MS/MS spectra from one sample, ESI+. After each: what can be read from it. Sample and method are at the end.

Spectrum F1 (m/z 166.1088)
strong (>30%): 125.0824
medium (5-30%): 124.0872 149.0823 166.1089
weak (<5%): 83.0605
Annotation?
Composition C7H12N5+; not identified further. Elutes at 516 s.
Peak formulas, by exact mass: 83.0605 = C4H7N2+ (C3H5N3 lost); 124.0872 = C6H10N3+ (CH2N2 lost); 125.0824 = C5H9N4+ (C2H3N lost); 149.0823 = C7H9N4+ (NH3 lost); 166.1089 = precursor

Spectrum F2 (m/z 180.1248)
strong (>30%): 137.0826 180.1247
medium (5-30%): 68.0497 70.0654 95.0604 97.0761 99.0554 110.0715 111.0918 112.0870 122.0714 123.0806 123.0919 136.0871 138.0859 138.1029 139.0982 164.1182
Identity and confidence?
Composition C8H14N5+; not identified further. Elutes at 460 s.
Peak formulas, by exact mass: 68.0497 = C4H6N+; 70.0654 = C4H8N+; 95.0604 = C5H7N2+ (C3H7N3 lost); 97.0761 = C5H9N2+ (C3H5N3 lost); 110.0715 = C5H8N3+ (C3H6N2 lost); 111.0918 = C6H11N2+ (C2H3N3 lost); 112.0870 = C5H10N3+ (C3H4N2 lost); 122.0714 = C6H8N3+ (C2H6N2 lost); 123.0919 = C7H11N2+ (CH3N3 lost); 136.0871 = C7H10N3+ (CH4N2 lost); 137.0826 = C6H9N4+ (C2H5N lost); 138.1029 = C7H12N3+ (CH2N2 lost); 139.0982 = C6H11N4+ (C2H3N lost); 180.1247 = precursor

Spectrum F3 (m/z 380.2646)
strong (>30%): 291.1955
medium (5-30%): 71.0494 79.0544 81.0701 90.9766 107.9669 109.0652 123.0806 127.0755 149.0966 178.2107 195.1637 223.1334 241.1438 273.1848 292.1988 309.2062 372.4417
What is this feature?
C18H38NO7+; most likely C18H34O7 as [M+NH4]+. No structure assigned. Elutes at 235 s.
Peak formulas, by exact mass: 71.0494 = C4H7O+; 79.0544 = C6H7+; 81.0701 = C6H9+; 109.0652 = C7H9O+; 123.0806 = C8H11O+; 127.0755 = C7H11O2+; 149.0966 = C10H13O+; 291.1955 = C18H27O3+ (H11NO4 lost); 309.2062 = C18H29O4+ (H9NO3 lost)

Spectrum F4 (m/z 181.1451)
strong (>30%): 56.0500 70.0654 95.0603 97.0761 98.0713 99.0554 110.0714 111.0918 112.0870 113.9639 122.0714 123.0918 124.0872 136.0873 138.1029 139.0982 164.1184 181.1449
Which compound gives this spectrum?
Composition C9H17N4+; not identified further. This ion alone may not settle the call. Elutes at 483 s.
Peak formulas, by exact mass: 56.0500 = C3H6N+; 70.0654 = C4H8N+; 95.0603 = C5H7N2+ (C4H10N2 lost); 97.0761 = C5H9N2+ (C4H8N2 lost); 98.0713 = C4H8N3+ (C5H9N lost); 110.0714 = C5H8N3+ (C4H9N lost); 111.0918 = C6H11N2+ (C3H6N2 lost); 112.0870 = C5H10N3+ (C4H7N lost); 122.0714 = C6H8N3+ (C3H9N lost); 123.0918 = C7H11N2+ (C2H6N2 lost); 124.0872 = C6H10N3+ (C3H7N lost); 136.0873 = C7H10N3+ (C2H7N lost); 138.1029 = C7H12N3+ (C2H5N lost); 139.0982 = C6H11N4+ (C3H6 lost); 164.1184 = C9H14N3+ (NH3 lost); 181.1449 = precursor

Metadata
Mass spectrometer: Q Exactive
Study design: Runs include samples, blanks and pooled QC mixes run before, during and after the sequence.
Title: Laboratory UC Berkeley Metabolomics
